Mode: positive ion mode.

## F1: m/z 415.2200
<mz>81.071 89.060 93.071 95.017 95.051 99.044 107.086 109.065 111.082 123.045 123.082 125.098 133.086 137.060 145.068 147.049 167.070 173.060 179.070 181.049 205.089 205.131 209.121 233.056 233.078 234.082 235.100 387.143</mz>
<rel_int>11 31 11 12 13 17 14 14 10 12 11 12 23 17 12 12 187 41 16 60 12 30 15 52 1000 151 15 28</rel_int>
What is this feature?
Unknown. Elutes at 3.0 min.

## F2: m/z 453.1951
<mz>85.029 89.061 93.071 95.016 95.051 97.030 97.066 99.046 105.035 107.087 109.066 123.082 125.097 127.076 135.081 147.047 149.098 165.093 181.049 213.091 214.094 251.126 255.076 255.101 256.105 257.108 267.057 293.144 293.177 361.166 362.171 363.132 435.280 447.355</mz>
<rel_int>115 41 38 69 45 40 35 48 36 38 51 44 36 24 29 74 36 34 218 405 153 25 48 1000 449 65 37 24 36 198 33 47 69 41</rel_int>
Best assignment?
No confident match or formula. Elutes at 3.0 min.

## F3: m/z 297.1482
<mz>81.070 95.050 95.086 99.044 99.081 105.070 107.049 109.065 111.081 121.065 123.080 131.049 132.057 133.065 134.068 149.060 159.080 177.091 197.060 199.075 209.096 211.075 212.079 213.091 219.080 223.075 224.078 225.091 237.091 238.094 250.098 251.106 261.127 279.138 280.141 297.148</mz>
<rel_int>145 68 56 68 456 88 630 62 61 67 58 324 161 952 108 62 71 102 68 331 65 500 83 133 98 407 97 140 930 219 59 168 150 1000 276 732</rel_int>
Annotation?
Ion formula C19H21O3+; adduct and structure open. Estimated probability 0.98. Elutes at 3.0 min.
Peaks: 81.070 C6H9+; 95.050 C6H7O+; 95.086 C7H11+; 99.044 C5H7O2+; 99.081 C6H11O+; 105.070 C8H9+; 107.049 C7H7O+; 109.065 C7H9O+; 111.081 C7H11O+; 121.065 C8H9O+; 123.080 C8H11O+; 131.049 C9H7O+; 132.057 C9H8O+•; 133.065 C9H9O+; 149.060 C9H9O2+; 159.080 C11H11O+; 177.091 C11H13O2+; 197.060 C13H9O2+; 199.075 C13H11O2+ (loss of C6H10O); 209.096 C15H13O+ (loss of C4H8O2); 211.075 C14H11O2+ (loss of C5H10O); 213.091 C14H13O2+ (loss of C5H8O); 219.080 C16H11O+ (loss of C3H10O2); 223.075 C15H11O2+ (loss of C4H10O); 225.091 C15H13O2+ (loss of C4H8O); 237.091 C16H13O2+ (loss of C3H8O); 251.106 C17H15O2+ (loss of C2H6O); 261.127 C19H17O+ (loss of 2 H2O); 279.138 C19H19O2+ (loss of H2O); 297.148 C19H21O3+ precursor

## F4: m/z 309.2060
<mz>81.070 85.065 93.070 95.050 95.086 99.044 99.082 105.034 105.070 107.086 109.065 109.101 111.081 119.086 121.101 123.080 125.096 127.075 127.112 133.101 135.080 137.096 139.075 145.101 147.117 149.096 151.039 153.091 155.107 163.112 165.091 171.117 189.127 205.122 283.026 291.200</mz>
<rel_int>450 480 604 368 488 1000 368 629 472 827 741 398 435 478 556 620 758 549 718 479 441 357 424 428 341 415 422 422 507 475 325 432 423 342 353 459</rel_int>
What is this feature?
Ion formula C18H29O4+; adduct and structure open. Estimated probability 1.00. Elutes at 3.0 min.
Peaks: 81.070 C6H9+; 85.065 C5H9O+; 93.070 C7H9+; 95.050 C6H7O+; 95.086 C7H11+; 99.044 C5H7O2+; 105.034 C7H5O+; 105.070 C8H9+; 107.086 C8H11+; 109.065 C7H9O+; 109.101 C8H13+; 111.081 C7H11O+; 119.086 C9H11+; 121.101 C9H13+; 123.080 C8H11O+; 125.096 C8H13O+; 127.075 C7H11O2+; 127.112 C8H15O+; 133.101 C10H13+; 135.080 C9H11O+; 137.096 C9H13O+; 139.075 C8H11O2+; 145.101 C11H13+; 147.117 C11H15+; 149.096 C10H13O+; 151.039 C8H7O3+; 153.091 C9H13O2+; 155.107 C9H15O2+; 163.112 C11H15O+; 165.091 C10H13O2+; 189.127 C13H17O+; 205.122 C13H17O2+

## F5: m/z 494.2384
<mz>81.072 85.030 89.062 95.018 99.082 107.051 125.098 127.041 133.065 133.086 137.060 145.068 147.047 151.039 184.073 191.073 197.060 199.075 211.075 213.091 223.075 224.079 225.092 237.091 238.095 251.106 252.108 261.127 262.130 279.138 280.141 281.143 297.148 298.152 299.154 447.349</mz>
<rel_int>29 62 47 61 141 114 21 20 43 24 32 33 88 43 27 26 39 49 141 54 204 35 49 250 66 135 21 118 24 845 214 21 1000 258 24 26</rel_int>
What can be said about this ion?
Ion C25H36NO9+, likely [M+NH4]+ of C25H32O9; structure open. Estimated probability 1.00. Elutes at 3.0 min.
Peaks: 133.065 C9H9O+; 151.039 C8H7O3+; 199.075 C13H11O2+; 211.075 C14H11O2+; 213.091 C14H13O2+; 223.075 C15H11O2+; 225.092 C15H13O2+; 237.091 C16H13O2+; 251.106 C17H15O2+; 261.127 C19H17O+; 297.148 C19H21O3+

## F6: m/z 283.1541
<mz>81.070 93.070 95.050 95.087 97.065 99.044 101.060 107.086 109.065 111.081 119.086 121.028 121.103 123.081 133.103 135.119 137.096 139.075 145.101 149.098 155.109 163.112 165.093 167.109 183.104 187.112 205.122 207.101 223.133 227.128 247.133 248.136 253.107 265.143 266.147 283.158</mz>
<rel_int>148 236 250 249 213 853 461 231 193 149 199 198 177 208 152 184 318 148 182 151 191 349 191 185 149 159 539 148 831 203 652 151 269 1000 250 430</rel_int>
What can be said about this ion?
Ion formula C15H23O5+; adduct and structure open. Estimated probability 1.00. Elutes at 3.1 min.
Peaks: 81.070 C6H9+; 93.070 C7H9+; 95.050 C6H7O+; 97.065 C6H9O+; 99.044 C5H7O2+; 101.060 C5H9O2+; 107.086 C8H11+; 109.065 C7H9O+; 111.081 C7H11O+; 119.086 C9H11+; 121.028 C7H5O2+; 123.081 C8H11O+; 137.096 C9H13O+; 139.075 C8H11O2+; 145.101 C11H13+; 163.112 C11H15O+; 187.112 C13H15O+ (loss of C2H8O4); 205.122 C13H17O2+ (loss of C2H6O3); 207.101 C12H15O3+ (loss of C3H8O2); 223.133 C13H19O3+ (loss of C2H4O2); 227.128 C12H19O4+ (loss of C3H4O); 247.133 C15H19O3+ (loss of 2 H2O); 253.107 C13H17O5+ (loss of C2H6); 265.143 C15H21O4+ (loss of H2O); 283.158 C15H23O5+ precursor

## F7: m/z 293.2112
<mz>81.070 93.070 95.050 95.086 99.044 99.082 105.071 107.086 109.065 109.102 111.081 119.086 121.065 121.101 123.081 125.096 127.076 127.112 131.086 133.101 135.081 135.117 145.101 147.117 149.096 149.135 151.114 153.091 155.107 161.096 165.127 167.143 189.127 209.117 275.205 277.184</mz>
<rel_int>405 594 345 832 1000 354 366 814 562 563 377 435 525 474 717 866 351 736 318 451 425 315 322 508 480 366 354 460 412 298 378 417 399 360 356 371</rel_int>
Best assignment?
Ion formula C18H29O3+; adduct and structure open. Estimated probability 1.00. Elutes at 3.1 min.
Peaks: 81.070 C6H9+; 93.070 C7H9+; 95.050 C6H7O+; 95.086 C7H11+; 99.044 C5H7O2+; 107.086 C8H11+; 109.065 C7H9O+; 109.102 C8H13+; 111.081 C7H11O+; 119.086 C9H11+; 121.065 C8H9O+; 121.101 C9H13+; 123.081 C8H11O+; 125.096 C8H13O+; 127.076 C7H11O2+; 127.112 C8H15O+; 131.086 C10H11+; 133.101 C10H13+; 135.081 C9H11O+; 135.117 C10H15+; 145.101 C11H13+; 147.117 C11H15+; 149.096 C10H13O+; 153.091 C9H13O2+; 155.107 C9H15O2+; 161.096 C11H13O+; 165.127 C11H17O+; 167.143 C11H19O+; 189.127 C13H17O+; 209.117 C12H17O3+ (loss of C6H12)

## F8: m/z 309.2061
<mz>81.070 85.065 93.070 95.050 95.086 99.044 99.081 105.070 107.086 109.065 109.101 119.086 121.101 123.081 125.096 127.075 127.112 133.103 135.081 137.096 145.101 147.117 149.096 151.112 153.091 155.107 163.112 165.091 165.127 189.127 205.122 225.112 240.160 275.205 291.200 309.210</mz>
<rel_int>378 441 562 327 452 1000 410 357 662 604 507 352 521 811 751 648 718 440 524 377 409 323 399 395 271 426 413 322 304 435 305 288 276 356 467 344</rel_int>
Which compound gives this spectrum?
Ion formula C18H29O4+; adduct and structure open. Estimated probability 1.00. Elutes at 3.1 min.
Peaks: 81.070 C6H9+; 85.065 C5H9O+; 93.070 C7H9+; 95.050 C6H7O+; 95.086 C7H11+; 99.044 C5H7O2+; 99.081 C6H11O+; 105.070 C8H9+; 107.086 C8H11+; 109.065 C7H9O+; 109.101 C8H13+; 119.086 C9H11+; 121.101 C9H13+; 123.081 C8H11O+; 125.096 C8H13O+; 127.075 C7H11O2+; 127.112 C8H15O+; 135.081 C9H11O+; 137.096 C9H13O+; 145.101 C11H13+; 147.117 C11H15+; 149.096 C10H13O+; 151.112 C10H15O+; 153.091 C9H13O2+; 155.107 C9H15O2+; 163.112 C11H15O+; 165.091 C10H13O2+; 165.127 C11H17O+; 189.127 C13H17O+; 205.122 C13H17O2+; 225.112 C12H17O4+ (loss of C6H12); 309.210 C18H29O4+ precursor

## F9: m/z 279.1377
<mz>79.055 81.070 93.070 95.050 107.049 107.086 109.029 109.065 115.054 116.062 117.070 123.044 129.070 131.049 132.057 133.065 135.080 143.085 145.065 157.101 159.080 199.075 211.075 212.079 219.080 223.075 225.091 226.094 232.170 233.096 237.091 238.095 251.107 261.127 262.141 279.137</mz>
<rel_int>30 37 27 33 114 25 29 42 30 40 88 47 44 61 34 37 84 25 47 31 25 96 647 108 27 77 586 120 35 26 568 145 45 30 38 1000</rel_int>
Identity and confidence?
Ion formula C19H19O2+; adduct and structure open. Estimated probability 0.96. Elutes at 3.1 min.
Peaks: 79.055 C6H7+; 81.070 C6H9+; 93.070 C7H9+; 95.050 C6H7O+; 107.049 C7H7O+; 109.029 C6H5O2+; 109.065 C7H9O+; 115.054 C9H7+; 117.070 C9H9+; 123.044 C7H7O2+; 129.070 C10H9+; 131.049 C9H7O+; 133.065 C9H9O+; 135.080 C9H11O+; 145.065 C10H9O+; 157.101 C12H13+; 199.075 C13H11O2+ (loss of C6H8); 211.075 C14H11O2+ (loss of C5H8); 219.080 C16H11O+ (loss of C3H8O); 223.075 C15H11O2+ (loss of C4H8); 225.091 C15H13O2+ (loss of C4H6); 233.096 C17H13O+ (loss of C2H6O); 237.091 C16H13O2+ (loss of C3H6); 251.107 C17H15O2+ (loss of C2H4); 261.127 C19H17O+ (loss of H2O); 279.137 C19H19O2+ precursor

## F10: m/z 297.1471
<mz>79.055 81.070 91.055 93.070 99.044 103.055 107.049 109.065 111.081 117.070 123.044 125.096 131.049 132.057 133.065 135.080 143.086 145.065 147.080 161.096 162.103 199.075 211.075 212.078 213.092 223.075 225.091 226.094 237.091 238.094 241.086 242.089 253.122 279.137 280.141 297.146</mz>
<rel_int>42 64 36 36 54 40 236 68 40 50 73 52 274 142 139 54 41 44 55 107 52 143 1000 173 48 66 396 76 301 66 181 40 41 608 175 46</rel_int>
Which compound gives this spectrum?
Ion C19H21O3+, likely [M+H]+ of C19H20O3; structure open. Estimated probability 0.98. Elutes at 3.1 min.
Structure candidates for C19H20O3 [M+H]+, most likely first: Acerogenin L, O=C1CCCCc2ccc(cc2)Oc2cc(ccc2O)CC1, p=0.06; Oc1ccc2cc1Oc1ccc(cc1)CCC(O)CCC=C2 (in silico), p=0.04; other, p=0.90
Peaks: 79.055 C6H7+; 81.070 C6H9+; 99.044 C5H7O2+; 107.049 C7H7O+; 109.065 C7H9O+; 111.081 C7H11O+; 117.070 C9H9+; 123.044 C7H7O2+; 125.096 C8H13O+; 131.049 C9H7O+; 132.057 C9H8O+•; 133.065 C9H9O+; 135.080 C9H11O+; 143.086 C11H11+; 145.065 C10H9O+; 147.080 C10H11O+; 161.096 C11H13O+; 199.075 C13H11O2+ (loss of C6H10O); 211.075 C14H11O2+ (loss of C5H10O); 213.092 C14H13O2+ (loss of C5H8O); 223.075 C15H11O2+ (loss of C4H10O); 225.091 C15H13O2+ (loss of C4H8O); 237.091 C16H13O2+ (loss of C3H8O); 241.086 C15H13O3+ (loss of C4H8); 253.122 C17H17O2+ (loss of C2H4O); 279.137 C19H19O2+ (loss of H2O); 297.146 C19H21O3+ precursor

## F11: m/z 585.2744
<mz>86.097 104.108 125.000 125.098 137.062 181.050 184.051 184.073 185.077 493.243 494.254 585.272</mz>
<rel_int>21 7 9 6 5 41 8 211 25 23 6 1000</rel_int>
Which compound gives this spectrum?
No confident match or formula. Elutes at 3.2 min.

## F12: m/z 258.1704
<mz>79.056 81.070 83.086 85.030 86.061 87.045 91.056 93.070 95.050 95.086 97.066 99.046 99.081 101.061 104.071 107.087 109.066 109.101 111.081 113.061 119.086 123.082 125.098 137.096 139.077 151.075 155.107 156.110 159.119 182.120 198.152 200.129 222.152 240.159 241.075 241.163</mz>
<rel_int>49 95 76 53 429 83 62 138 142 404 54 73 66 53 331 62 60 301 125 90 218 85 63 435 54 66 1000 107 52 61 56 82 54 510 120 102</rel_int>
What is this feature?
Ion formula C13H24NO4+; adduct and structure open. Estimated probability 0.99. Elutes at 3.2 min.
Peaks: 81.070 C6H9+; 83.086 C6H11+; 86.061 C4H8NO+; 93.070 C7H9+; 95.050 C6H7O+; 95.086 C7H11+; 99.081 C6H11O+; 104.071 C4H10NO2+; 109.101 C8H13+; 111.081 C7H11O+; 119.086 C9H11+; 137.096 C9H13O+; 155.107 C9H15O2+; 240.159 C13H22NO3+ (loss of H2O)

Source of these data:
Listed for the study as a whole: Homo sapiens, environmental samples
MS platform: Orbitrap (Q-Exactive)
Preparation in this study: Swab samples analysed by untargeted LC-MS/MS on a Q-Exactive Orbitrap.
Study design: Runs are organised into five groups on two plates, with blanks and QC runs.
Material: swab
